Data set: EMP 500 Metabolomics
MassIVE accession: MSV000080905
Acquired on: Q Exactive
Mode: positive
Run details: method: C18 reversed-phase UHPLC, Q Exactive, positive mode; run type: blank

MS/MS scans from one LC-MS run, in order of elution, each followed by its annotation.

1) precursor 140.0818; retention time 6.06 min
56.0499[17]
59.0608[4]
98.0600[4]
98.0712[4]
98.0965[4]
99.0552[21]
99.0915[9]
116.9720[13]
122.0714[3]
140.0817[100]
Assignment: Ion formula C6H10N3O+; adduct and structure open.
Peaks: 56.0499: C3H6N+; 59.0608: C2H7N2+; 98.0600: C5H8NO+; 98.0712: C4H8N3+; 99.0552: C4H7N2O+; 122.0714: C6H8N3+; 140.0817: C6H10N3O+ precursor

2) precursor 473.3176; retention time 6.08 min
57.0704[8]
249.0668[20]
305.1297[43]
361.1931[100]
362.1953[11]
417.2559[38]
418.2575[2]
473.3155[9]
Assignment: Likely formula C29H45O3P ([M+H]+, ion C29H46O3P+).
Candidates for C29H45O3P [M+H]+, with the chance of each: CC(C)(C)c1ccc(OP(C)(=O)Oc2ccc(C(C)(C)C)cc2C(C)(C)C)c(C(C)(C)C)c1 (25%); bis(2,4-ditert-butylphenyl) methyl phosphite, COP(Oc1ccc(C(C)(C)C)cc1C(C)(C)C)Oc1ccc(C(C)(C)C)cc1C(C)(C)C (14%); Cc1cc(C(C)(C)C)c(OP(O)Oc2ccc(C(C)(C)C)cc2C(C)(C)C)c(C(C)(C)C)c1 (11%); none of these (50%)
Peaks: 57.0704: C4H9+; 249.0668: C13H14O3P+; 305.1297: C17H22O3P+; 361.1931: C21H30O3P+; 417.2559: C25H38O3P+; 473.3155: C29H46O3P+ precursor

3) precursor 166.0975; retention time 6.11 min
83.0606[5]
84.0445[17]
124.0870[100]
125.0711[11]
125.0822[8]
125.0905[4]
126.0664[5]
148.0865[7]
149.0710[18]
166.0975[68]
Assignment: Ion formula C8H12N3O+; adduct and structure open.
Peaks: 83.0606: C4H7N2+; 84.0445: C4H6NO+; 124.0870: C6H10N3+; 125.0711: C6H9N2O+; 126.0664: C5H8N3O+; 148.0865: C8H10N3+; 149.0710: C8H9N2O+; 166.0975: C8H12N3O+ precursor

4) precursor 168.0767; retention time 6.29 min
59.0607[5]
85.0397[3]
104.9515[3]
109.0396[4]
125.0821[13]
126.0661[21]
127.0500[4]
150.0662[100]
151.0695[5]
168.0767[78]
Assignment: Likely formula C7H9N3O2 ([M+H]+, ion C7H10N3O2+).
Candidates for C7H9N3O2 [M+H]+, with the chance of each: N-(6-methoxypyrimidin-4-yl)acetamide, COc1cc(NC(C)=O)ncn1 (6%); CC(=O)c1c(N)nc(C)[nH]c1=O (in silico) (4%); N-(2-methyl-6-oxo-1H-pyrimidin-4-yl)acetamide, CC(=O)Nc1cc(=O)[nH]c(C)n1 (in silico) (3%); none of these (87%)
Peaks: 59.0607: C2H7N2+; 109.0396: C5H5N2O+; 126.0661: C5H8N3O+; 127.0500: C5H7N2O2+; 150.0662: C7H8N3O+; 168.0767: C7H10N3O2+ precursor

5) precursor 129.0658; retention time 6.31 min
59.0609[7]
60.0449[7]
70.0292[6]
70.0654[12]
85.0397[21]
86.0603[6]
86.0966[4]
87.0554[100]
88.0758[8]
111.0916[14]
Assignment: Ion formula C5H9N2O2+; adduct and structure open.
Peaks: 59.0609: C2H7N2+; 60.0449: C2H6NO+; 70.0292: C3H4NO+; 70.0654: C4H8N+; 85.0397: C3H5N2O+; 86.0603: C4H8NO+; 87.0554: C3H7N2O+

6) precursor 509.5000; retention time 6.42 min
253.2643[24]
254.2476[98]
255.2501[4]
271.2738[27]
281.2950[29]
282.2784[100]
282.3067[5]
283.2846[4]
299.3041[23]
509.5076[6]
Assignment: Likely formula C32H64N2O2 ([M+H]+, ion C32H65N2O2+). Likely class: Fatty Acyls.
Candidates for C32H64N2O2 [M+H]+, with the chance of each: N-[2-(tetradecanoylamino)ethyl]hexadecanamide, CCCCCCCCCCCCCCCC(=O)NCCNC(=O)CCCCCCCCCCCCC (50%); none of these (50%)
Peaks: 253.2643: C16H33N2+; 254.2476: C16H32NO+; 271.2738: C16H35N2O+; 281.2950: C18H37N2+; 282.2784: C18H36NO+; 299.3041: C18H39N2O+; 509.5076: C32H65N2O2+ precursor

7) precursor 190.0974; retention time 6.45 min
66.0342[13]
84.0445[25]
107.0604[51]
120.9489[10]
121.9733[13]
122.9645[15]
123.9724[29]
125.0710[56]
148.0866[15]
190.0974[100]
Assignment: Likely formula C10H11N3O ([M+H]+, ion C10H12N3O+).
Candidates for C10H11N3O [M+H]+, with the chance of each: Cc1cc(C)n2c(=O)cc(C)nc2n1 (in silico) (20%); none of these (80%)
Peaks: 66.0342: C4H4N+; 84.0445: C4H6NO+; 107.0604: C6H7N2+; 125.0710: C6H9N2O+; 148.0866: C8H10N3+; 190.0974: C10H12N3O+ precursor

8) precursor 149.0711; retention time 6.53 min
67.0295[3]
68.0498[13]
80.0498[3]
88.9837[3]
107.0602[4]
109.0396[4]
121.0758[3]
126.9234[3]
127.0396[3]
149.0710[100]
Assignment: Likely formula C8H8N2O ([M+H]+, ion C8H9N2O+).
Peaks: 67.0295: C3H3N2+; 68.0498: C4H6N+; 80.0498: C5H6N+; 107.0602: C6H7N2+; 109.0396: C5H5N2O+; 121.0758: C7H9N2+; 149.0710: C8H9N2O+ precursor

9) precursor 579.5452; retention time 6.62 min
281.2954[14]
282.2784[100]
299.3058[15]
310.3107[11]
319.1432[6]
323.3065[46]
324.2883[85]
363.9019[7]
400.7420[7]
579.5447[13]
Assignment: Likely formula C36H70N2O3 ([M+H]+, ion C36H71N2O3+).
Candidates for C36H70N2O3 [M+H]+, with the chance of each: CCCCCCCCCCCCCCCC(=O)NCCN(C(C)=O)C(=O)CCCCCCCCCCCCCCC (in silico) (22%); none of these (78%)
Peaks: 281.2954: C18H37N2+; 282.2784: C18H36NO+; 299.3058: C18H39N2O+; 310.3107: C20H40NO+; 323.3065: C20H39N2O+; 324.2883: C20H38NO2+; 579.5447: C36H71N2O3+ precursor

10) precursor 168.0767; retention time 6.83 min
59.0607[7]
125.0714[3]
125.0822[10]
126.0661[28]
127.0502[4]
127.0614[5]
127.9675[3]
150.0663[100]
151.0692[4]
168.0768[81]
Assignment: Likely formula C7H9N3O2 ([M+H]+, ion C7H10N3O2+).
Candidates for C7H9N3O2 [M+H]+, with the chance of each: N-(6-methoxypyrimidin-4-yl)acetamide, COc1cc(NC(C)=O)ncn1 (6%); CC(=O)c1c(N)nc(C)[nH]c1=O (in silico) (4%); N-(2-methyl-6-oxo-1H-pyrimidin-4-yl)acetamide, CC(=O)Nc1cc(=O)[nH]c(C)n1 (in silico) (3%); none of these (87%)
Peaks: 59.0607: C2H7N2+; 126.0661: C5H8N3O+; 127.0502: C5H7N2O2+; 150.0663: C7H8N3O+; 168.0768: C7H10N3O2+ precursor

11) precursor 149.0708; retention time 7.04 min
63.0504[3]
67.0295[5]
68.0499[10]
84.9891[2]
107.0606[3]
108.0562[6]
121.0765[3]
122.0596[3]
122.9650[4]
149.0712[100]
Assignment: Likely formula C8H8N2O ([M+H]+, ion C8H9N2O+).
Peaks: 67.0295: C3H3N2+; 68.0499: C4H6N+; 107.0606: C6H7N2+; 108.0562: C7H8O+•; 121.0765: C7H9N2+; 122.0596: C7H8NO+; 149.0712: C8H9N2O+ precursor

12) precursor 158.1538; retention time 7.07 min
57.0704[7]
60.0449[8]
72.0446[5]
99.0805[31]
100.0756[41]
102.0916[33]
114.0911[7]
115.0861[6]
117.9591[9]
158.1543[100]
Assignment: Likely formula C9H19NO ([M+H]+, ion C9H20NO+).
Candidates for C9H19NO [M+H]+, with the chance of each: N,N-dibutylformamide, CCCCN(C=O)CCCC (8%); N-heptylacetamide, CCCCCCCNC(C)=O (5%); 3-methyl-N-propylpentanamide, CCCNC(=O)CC(C)CC (5%); none of these (82%)
Peaks: 57.0704: C4H9+; 60.0449: C2H6NO+; 72.0446: C3H6NO+; 99.0805: C6H11O+; 100.0756: C5H10NO+; 102.0916: C5H12NO+; 114.0911: C6H12NO+; 158.1543: C9H20NO+ precursor

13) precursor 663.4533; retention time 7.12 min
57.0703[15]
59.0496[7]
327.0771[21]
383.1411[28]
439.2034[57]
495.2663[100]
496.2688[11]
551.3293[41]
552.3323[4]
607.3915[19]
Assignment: Ion formula C42H64O4P+; adduct and structure open. Likely class: Organic phosphoric acids and derivatives.
Peaks: 57.0703: C4H9+; 59.0496: C3H7O+; 327.0771: C18H16O4P+; 383.1411: C22H24O4P+; 439.2034: C26H32O4P+; 495.2663: C30H40O4P+; 551.3293: C34H48O4P+; 607.3915: C38H56O4P+

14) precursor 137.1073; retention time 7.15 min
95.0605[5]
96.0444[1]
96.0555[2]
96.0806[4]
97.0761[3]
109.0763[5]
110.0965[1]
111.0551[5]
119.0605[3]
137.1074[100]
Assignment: Ion formula C8H13N2+; adduct and structure open.
Peaks: 95.0605: C5H7N2+; 96.0806: C6H10N+; 97.0761: C5H9N2+; 109.0763: C6H9N2+; 110.0965: C7H12N+; 137.1074: C8H13N2+ precursor

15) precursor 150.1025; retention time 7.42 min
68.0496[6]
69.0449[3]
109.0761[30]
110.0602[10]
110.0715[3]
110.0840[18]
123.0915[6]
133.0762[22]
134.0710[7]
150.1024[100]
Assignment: Ion formula C8H12N3+; adduct and structure open.
Peaks: 68.0496: C4H6N+; 69.0449: C3H5N2+; 109.0761: C6H9N2+; 110.0715: C5H8N3+; 123.0915: C7H11N2+; 133.0762: C8H9N2+; 134.0710: C7H8N3+; 150.1024: C8H12N3+ precursor

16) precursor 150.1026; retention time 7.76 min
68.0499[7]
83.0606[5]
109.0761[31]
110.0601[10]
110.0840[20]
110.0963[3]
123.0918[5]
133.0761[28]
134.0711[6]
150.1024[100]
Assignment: Ion formula C8H12N3+; adduct and structure open.
Peaks: 68.0499: C4H6N+; 83.0606: C4H7N2+; 109.0761: C6H9N2+; 110.0963: C7H12N+; 123.0918: C7H11N2+; 133.0761: C8H9N2+; 134.0711: C7H8N3+; 150.1024: C8H12N3+ precursor

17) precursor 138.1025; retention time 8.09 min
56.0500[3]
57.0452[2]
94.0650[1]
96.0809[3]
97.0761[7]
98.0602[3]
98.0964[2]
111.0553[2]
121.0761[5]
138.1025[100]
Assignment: Ion formula C7H12N3+; adduct and structure open.
Peaks: 56.0500: C3H6N+; 57.0452: C2H5N2+; 94.0650: C6H8N+; 96.0809: C6H10N+; 97.0761: C5H9N2+; 98.0964: C6H12N+; 121.0761: C7H9N2+; 138.1025: C7H12N3+ precursor

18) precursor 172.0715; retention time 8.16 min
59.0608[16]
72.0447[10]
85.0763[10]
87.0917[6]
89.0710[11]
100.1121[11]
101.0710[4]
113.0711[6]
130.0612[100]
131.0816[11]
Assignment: Likely formula C6H9N3O3 ([M+H]+, ion C6H10N3O3+).
Candidates for C6H9N3O3 [M+H]+, with the chance of each: CC(=O)NC1CNC(=O)NC1=O (in silico) (9%); N-(4-methyl-2,5-dioxoimidazolidin-4-yl)acetamide, CC(=O)NC1(C)NC(=O)NC1=O (8%); N-[(2,5-dioxoimidazolidin-4-yl)methyl]acetamide, CC(=O)NCC1NC(=O)NC1=O (7%); N-(3-methyl-2,5-dioxoimidazolidin-4-yl)acetamide, CC(=O)NC1C(=O)NC(=O)N1C (5%); none of these (71%)
Peaks: 59.0608: C2H7N2+; 72.0447: C3H6NO+; 85.0763: C4H9N2+; 89.0710: C3H9N2O+; 113.0711: C5H9N2O+; 130.0612: C4H8N3O2+

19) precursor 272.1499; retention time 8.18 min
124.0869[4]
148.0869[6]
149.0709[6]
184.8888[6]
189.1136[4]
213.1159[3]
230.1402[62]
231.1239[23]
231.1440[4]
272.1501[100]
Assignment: Ion formula C14H18N5O+; adduct and structure open. This ion alone may not settle the call.
Peaks: 124.0869: C6H10N3+; 148.0869: C8H10N3+; 149.0709: C8H9N2O+; 189.1136: C10H13N4+; 230.1402: C12H16N5+; 231.1239: C12H15N4O+; 272.1501: C14H18N5O+ precursor

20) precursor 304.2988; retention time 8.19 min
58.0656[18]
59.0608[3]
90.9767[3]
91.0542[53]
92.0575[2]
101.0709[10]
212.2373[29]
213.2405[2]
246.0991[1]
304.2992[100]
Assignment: [M]+ of C21H38N: Benzododecinium, CCCCCCCCCCCC[N+](C)(C)Cc1ccccc1, or an isomer much like it.
Candidates for C21H38N [M]+, with the chance of each: Benzododecinium, CCCCCCCCCCCC[N+](C)(C)Cc1ccccc1 (49%); none of these (51%)
Peaks: 58.0656: C3H8N+; 91.0542: C7H7+; 212.2373: C14H30N+; 304.2992: C21H38N+ precursor

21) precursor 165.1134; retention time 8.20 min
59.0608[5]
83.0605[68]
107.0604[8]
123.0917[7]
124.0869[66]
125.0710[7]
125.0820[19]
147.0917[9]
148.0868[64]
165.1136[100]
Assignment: Ion formula C8H13N4+; adduct and structure open.
Peaks: 59.0608: C2H7N2+; 83.0605: C4H7N2+; 107.0604: C6H7N2+; 123.0917: C7H11N2+; 124.0869: C6H10N3+; 125.0820: C5H9N4+; 148.0868: C8H10N3+; 165.1136: C8H13N4+ precursor

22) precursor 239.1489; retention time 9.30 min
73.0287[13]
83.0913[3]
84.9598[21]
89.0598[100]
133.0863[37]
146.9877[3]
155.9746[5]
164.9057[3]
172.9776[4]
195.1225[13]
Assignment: Ion formula C10H23O6+; adduct and structure open. Possibly formed in the source.
Peaks: 73.0287: C3H5O2+; 89.0598: C4H9O2+; 133.0863: C6H13O3+; 195.1225: C8H19O5+
